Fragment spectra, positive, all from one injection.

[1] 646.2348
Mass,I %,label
85.0293,11,C4H5O2+
123.0442,100,C7H7O2+
127.0393,30,C6H7O3+
137.0597,7,C8H9O2+
145.0498,28,C6H9O4+
151.0386,7,C8H7O3+
165.0551,11,C9H9O3+
169.0493,38,C8H9O4+
253.0704,8,C12H13O6+
263.0901,7,
277.0685,7,
295.0800,13,C14H15O7+
313.0907,34,C14H17O8+
313.8286,6,
336.1391,13,C24H18NO+
336.1783,14,
431.1344,15,
500.7593,6,
Ion C28H40NO16+, likely [M+NH4]+ of C28H36O16; structure open. It comes off at 3.7 min.

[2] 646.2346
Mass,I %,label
85.0291,16,C4H5O2+
123.0441,100,C7H7O2+
127.0391,29,C6H7O3+
131.8848,6,
145.0496,26,C6H9O4+
151.0393,30,C8H7O3+
153.8172,7,
169.0493,34,C8H9O4+
245.0823,8,C14H13O4+
263.0909,12,C14H15O5+
277.0719,12,C14H13O6+
295.0806,16,C14H15O7+
313.0912,42,C14H17O8+
336.1928,13,C19H28O5+•
336.2282,9,
336.2819,12,
419.2872,7,
642.6844,8,
Ion C28H40NO16+, likely [M+NH4]+ of C28H36O16; structure open. It comes off at 3.7 min.

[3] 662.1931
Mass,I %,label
85.0290,2,
111.0443,5,C6H7O2+
137.0234,62,C7H5O3+
139.0389,13,C7H7O3+
155.0339,100,C7H7O4+
167.0339,96,C8H7O4+
299.0769,2,
Ion C27H36NO18+, likely [M+NH4]+ of C27H32O18; structure open. It comes off at 3.7 min.

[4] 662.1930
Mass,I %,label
111.0443,4,C6H7O2+
137.0233,58,C7H5O3+
139.0389,13,C7H7O3+
155.0338,100,C7H7O4+
167.0338,94,C8H7O4+
299.0755,2,
Ion C27H36NO18+, likely [M+NH4]+ of C27H32O18; structure open. It comes off at 3.7 min.

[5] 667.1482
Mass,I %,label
343.0422,43,C15H12NaO8+
369.0791,4,C14H18NaO10+
505.0951,100,C21H22NaO13+
667.1470,11,C27H32NaO18+ (precursor)
Ion C27H32NaO18+, likely [M+Na]+ of C27H32O18; structure open. It comes off at 3.7 min.

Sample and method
Organism: Canistrum seidelianum
Acquired on: Orbitrap Fusion
Sample: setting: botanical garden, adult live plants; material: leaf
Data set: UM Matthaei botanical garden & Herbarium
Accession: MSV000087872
